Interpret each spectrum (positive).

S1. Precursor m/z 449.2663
81.070[28.7] = C6H9+; 83.086[11.7] = C6H11+; 93.070[8.4] = C7H9+; 95.086[29.2] = C7H11+;
109.101[14.9] = C8H13+; 113.000[47.0] = CH6O4P+; 169.026[67.4] = C4H10O5P+; 263.237[8.7] = C18H31O+;
337.273[100.0] = C21H37O3+; 338.277[28.7]
ID: Likely formula C22H41O7P ([M+H]+, ion C22H42O7P+). Confidence 0.98. RT 5.4 min.
Possible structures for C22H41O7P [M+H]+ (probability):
CCCCCC=CCC=CCCCCCCCC(=O)OCC(O)COP(=O)(O)OC 0.44
CCCCCC=CCC=CCCCCCCCC(=O)OC(CO)COP(=O)(O)OC (in silico) 0.05
not listed 0.51

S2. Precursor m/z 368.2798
81.070[31.0] = C6H9+; 89.060[32.0]; 109.101[33.2] = C8H13+; 121.065[62.1] = C8H9O+;
133.101[40.9] = C10H13+; 151.112[42.3] = C10H15O+; 165.091[56.7] = C10H13O2+; 227.128[100.0] = C12H19O4+;
289.180[44.3]; 321.206[28.9]
ID: Likely formula C21H34O4 ([M+NH4]+, ion C21H38NO4+). Class: Prenol lipids. Confidence 0.91. RT 5.4 min.

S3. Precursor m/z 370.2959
83.086[72.5] = C6H11+; 85.101[33.9] = C6H13+; 89.060[38.8]; 121.065[83.7] = C8H9O+;
165.091[61.0] = C10H13O2+; 227.128[100.0] = C12H19O4+; 282.279[35.7] = C18H36NO+ (loss of C3H4O3); 291.195[67.7];
300.289[39.1] = C18H38NO2+ (loss of C3H2O2); 329.208[59.4]
ID: The ion is C21H40NO4+. Confidence 0.99. RT 5.4 min.

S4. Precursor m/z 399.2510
83.086[27.1] = C6H11+; 98.984[17.9] = H4O4P+; 101.096[37.3] = C6H13O+; 125.000[6.8] = C2H6O4P+;
143.011[14.8] = C2H8O5P+; 199.073[100.0] = C6H16O5P+; 200.076[7.5]; 299.161[34.9] = C12H28O6P+;
300.164[5.7]; 399.251[6.3] = C18H40O7P+ precursor
ID: Formula C18H39O7P, ion [M+H]+. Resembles Tri(butoxyethyl)phosphate (CCCCOCCOP(=O)(OCCOCCCC)OCCOCCCC) but not peak for peak; possibly an isomer. (Organic acids and derivatives / Organic phosphoric acids and derivatives). RT 5.3 min.

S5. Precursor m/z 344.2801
81.070[71.3] = C6H9+; 93.070[64.4] = C7H9+; 95.086[42.2] = C7H11+; 107.086[38.7] = C8H11+;
109.101[55.3] = C8H13+; 121.101[39.7] = C9H13+; 149.133[56.9] = C11H17+; 173.118[50.8] = C9H17O3+;
195.138[40.3]; 277.216[100.0] = C18H29O2+ (loss of CH9NO2)
ID: Likely formula C19H34O4 ([M+NH4]+, ion C19H38NO4+). Class: Fatty Acyls. Confidence 0.97. RT 5.3 min.

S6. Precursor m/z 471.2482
81.070[14.9] = C6H9+; 83.086[5.5] = C6H11+; 93.070[4.8] = C7H9+; 95.086[13.8] = C7H11+;
109.101[6.6] = C8H13+; 134.982[100.0] = CH5NaO4P+; 337.274[34.8] = C21H37O3+; 338.277[9.9];
359.256[8.1] = C21H36NaO3+; 471.248[28.8] = C22H41NaO7P+ precursor
ID: Likely formula C22H41O7P ([M+Na]+, ion C22H41NaO7P+). Class: Glycerophospholipids. Confidence 0.94. RT 5.2 min.
Possible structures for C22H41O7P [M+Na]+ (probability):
CCCCCC=CCC=CCCCCCCCC(=O)OCC(O)COP(=O)(O)OC 0.43
CCCCCC=CCC=CCCCCCCCC(=O)OC(CO)COP(=O)(O)OC (in silico) 0.06
not listed 0.51

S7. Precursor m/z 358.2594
111.044[8.4] = C6H7O2+; 137.060[54.5] = C8H9O2+; 193.122[15.3] = C12H17O2+; 203.180[7.8];
231.174[11.8] = C16H23O+; 249.185[11.8] = C16H25O2+; 277.179[100.0] = C17H25O3+ (loss of C2H11NO2); 278.183[23.9];
295.190[38.6] = C17H27O4+ (loss of C2H9NO); 296.193[8.9]
ID: Likely formula C19H32O5 ([M+NH4]+, ion C19H36NO5+). Confidence 0.99. RT 5.4 min.
Possible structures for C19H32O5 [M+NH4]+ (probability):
COC(=O)CCCCCCCCCCC1(OC)OC(=O)C(C)=C1C 0.38
not listed 0.62

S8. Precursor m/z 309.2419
81.069[23.6] = C6H9+; 85.100[32.2] = C6H13+; 93.069[23.2] = C7H9+; 95.086[22.7] = C7H11+;
113.096[36.9] = C7H13O+; 121.101[18.6] = C9H13+; 165.128[46.5] = C11H17O+; 277.216[100.0] = C18H29O2+ (loss of CH4O);
278.219[28.0]; 309.242[32.1] = C19H33O3+ precursor
ID: The ion is C19H33O3+. Class: Fatty Acyls. Confidence 1.00. RT 5.2 min.

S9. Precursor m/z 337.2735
81.070[90.2] = C6H9+; 83.086[41.7] = C6H11+; 93.070[40.2] = C7H9+; 95.086[87.3] = C7H11+;
107.086[35.9] = C8H11+; 109.101[57.2] = C8H13+; 119.086[32.5] = C9H11+; 121.101[30.6] = C9H13+;
275.200[47.9] = C18H27O2+ (loss of C3H10O); 337.274[100.0] = C21H37O3+ precursor
ID: The ion is C21H37O3+. Confidence 1.00. RT 5.5 min.

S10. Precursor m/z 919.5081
81.070[6.6] = C6H9+; 95.086[6.6] = C7H11+; 134.982[87.6] = CH5NaO4P+; 337.274[33.7] = C21H37O3+;
338.277[8.8]; 359.256[10.1] = C21H36NaO3+; 471.248[100.0]; 472.252[28.2]
ID: The ion is C44H82NaO14P2+. Confidence 0.91. RT 5.3 min.

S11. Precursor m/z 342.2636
81.070[9.4] = C6H9+; 107.085[12.5] = C8H11+; 109.101[11.8] = C8H13+; 125.096[8.7] = C8H13O+;
133.101[21.2] = C10H13+; 134.105[17.3]; 151.112[17.9] = C10H15O+; 152.115[16.4];
293.210[100.0] = C18H29O3+ (loss of CH7NO); 294.214[22.6]
ID: Likely formula C19H32O4 ([M+NH4]+, ion C19H36NO4+). Class: Fatty Acyls. Confidence 0.93. RT 5.4 min.

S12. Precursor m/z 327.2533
81.070[39.9] = C6H9+; 93.070[31.8] = C7H9+; 95.086[36.0] = C7H11+; 107.086[24.2] = C8H11+;
165.128[31.9] = C11H17O+; 277.216[100.0] = C18H29O2+ (loss of CH6O2); 278.219[27.1]; 295.226[82.0] = C18H31O3+ (loss of CH4O);
296.230[24.5]; 309.242[29.7] = C19H33O3+ (loss of H2O)
ID: Likely formula C19H34O4 ([M+H]+, ion C19H35O4+). Class: Fatty Acyls. Confidence 0.96. RT 5.3 min.
Possible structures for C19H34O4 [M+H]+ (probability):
methyl 9,12-dioxooctadecanoate, CCCCCCC(=O)CCC(=O)CCCCCCCC(=O)OC 0.22
methyl 8,11-dioxooctadecanoate, CCCCCCCC(=O)CCC(=O)CCCCCCC(=O)OC 0.03
not listed 0.75

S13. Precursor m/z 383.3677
81.070[48.6] = C6H9+; 95.086[61.8] = C7H11+; 109.101[58.5] = C8H13+; 123.117[26.8] = C9H15+;
135.117[57.9] = C10H15+; 147.117[91.6] = C11H15+; 149.133[32.3] = C11H17+; 161.133[72.9] = C12H17+;
175.148[30.8] = C13H19+; 383.367[100.0] = C28H47+ precursor
ID: The ion is C28H47+. Confidence 1.00. RT 5.4 min.
Possible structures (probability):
Campesterol, CC(C)C(C)CCC(C)C1CCC2C3CC=C4CC(O)CCC4(C)C3CCC12C as [M+H-H2O]+ 0.26
6alpha-hydroxycampestanol, CC(C)C(C)CCC(C)C1CCC2C3CC(O)C4CC(O)CCC4(C)C3CCC12C as [M+H-2H2O]+ 0.04
not listed 0.70

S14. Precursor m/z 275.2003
81.070[10.4] = C6H9+; 93.070[11.3] = C7H9+; 105.070[13.3] = C8H9+; 119.086[9.5] = C9H11+;
131.086[9.8] = C10H11+; 133.101[12.9] = C10H13+; 147.117[11.9] = C11H15+; 163.112[9.2] = C11H15O+;
257.190[12.2] = C18H25O+ (loss of H2O); 275.200[100.0] = C18H27O2+ precursor
ID: The ion is C18H27O2+. Class: Fatty Acyls. May be an in-source fragment. Confidence 1.00. RT 5.4 min.

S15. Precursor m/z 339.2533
81.070[41.5] = C6H9+; 93.070[31.4] = C7H9+; 95.049[33.7] = C6H7O+; 95.086[31.2] = C7H11+;
107.086[38.5] = C8H11+; 109.101[55.3] = C8H13+; 133.101[100.0] = C10H13+; 151.112[94.3] = C10H15O+;
275.200[38.4] = C18H27O2+ (loss of C2H8O2); 307.226[26.3] = C19H31O3+ (loss of CH4O)
ID: Likely formula C20H34O4 ([M+H]+, ion C20H35O4+). Confidence 0.87. RT 5.4 min.

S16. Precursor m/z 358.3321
102.091[100.0] = C5H12NO+; 105.034[23.4]; 163.076[59.5]; 270.279[10.0] = C17H36NO+ (loss of C4H8O2);
282.279[58.4] = C18H36NO+ (loss of C3H8O2); 283.282[14.2]; 300.289[67.1] = C18H38NO2+ (loss of C3H6O); 301.292[17.0];
317.209[23.4]; 358.332[65.5] = C21H44NO3+ precursor
ID: Likely formula C21H43NO3 ([M+H]+, ion C21H44NO3+). Confidence 0.79. RT 5.3 min.

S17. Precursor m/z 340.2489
81.070[25.1] = C6H9+; 91.054[18.2] = C7H7+; 93.070[21.3] = C7H9+; 105.070[18.9] = C8H9+;
107.086[29.1] = C8H11+; 109.101[39.1] = C8H13+; 133.101[100.0] = C10H13+; 151.112[97.9] = C10H15O+;
183.138[22.7] = C11H19O2+; 275.200[24.3] = C18H27O2+ (loss of CH7NO2)
ID: The ion is C19H34NO4+. Confidence 1.00. RT 5.4 min.

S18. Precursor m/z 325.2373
81.070[50.1] = C6H9+; 93.070[28.3] = C7H9+; 95.086[37.9] = C7H11+; 107.086[26.8] = C8H11+;
109.101[27.2] = C8H13+; 133.101[30.7] = C10H13+; 275.200[50.1] = C18H27O2+ (loss of CH6O2); 277.216[69.0] = C18H29O2+ (loss of CH4O2);
293.211[31.8] = C18H29O3+ (loss of CH4O); 295.226[100.0] = C18H31O3+ (loss of CH2O)
ID: The ion is C19H33O4+. Confidence 1.00. RT 5.2 min.

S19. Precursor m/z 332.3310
91.054[50.5] = C7H7+; 92.058[4.1]; 240.269[28.2] = C16H34N+ (loss of C7H8); 241.272[5.9];
332.331[100.0] = C23H42N+ precursor
ID: Benzyl-dimethyl-tetradecylammonium, CCCCCCCCCCCCCC[N+](C)(C)Cc1ccccc1 or a close isomer (C23H42N, [M]+). Class: Benzene and substituted derivatives. Confidence 0.94. RT 5.4 min.
Possible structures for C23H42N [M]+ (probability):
Benzyl-dimethyl-tetradecylammonium, CCCCCCCCCCCCCC[N+](C)(C)Cc1ccccc1 0.94
not listed 0.06

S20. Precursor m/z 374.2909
83.086[22.2] = C6H11+; 97.101[44.6] = C7H13+; 99.081[32.1] = C6H11O+; 107.086[27.1] = C8H11+;
125.096[81.9] = C8H13O+; 153.091[22.6] = C9H13O2+; 203.128[66.6] = C10H19O4+; 275.200[34.9] = C18H27O2+ (loss of C2H13NO3);
293.211[100.0] = C18H29O3+ (loss of C2H11NO2); 307.226[32.1] = C19H31O3+ (loss of CH9NO2)
ID: Likely formula C20H36O5 ([M+NH4]+, ion C20H40NO5+). Class: Fatty Acyls. Confidence 0.99. RT 5.2 min.
Possible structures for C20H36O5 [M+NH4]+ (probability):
CCCCCC(O)C(C=CC(=O)CCCCCCCC(=O)OC)OC (in silico) 0.06
methyl 9-hydroxy-10-methoxy-13-oxooctadec-11-enoate, CCCCCC(=O)C=CC(OC)C(O)CCCCCCCC(=O)OC 0.04
not listed 0.90

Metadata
Species: Zea mays with Bacillus subtilis
Acquired on: Q-Exactive
Preparation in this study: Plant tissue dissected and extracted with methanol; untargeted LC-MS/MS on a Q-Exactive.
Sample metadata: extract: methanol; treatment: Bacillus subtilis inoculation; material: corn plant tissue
Title: Corn-Bacillus Interaction V
Accession: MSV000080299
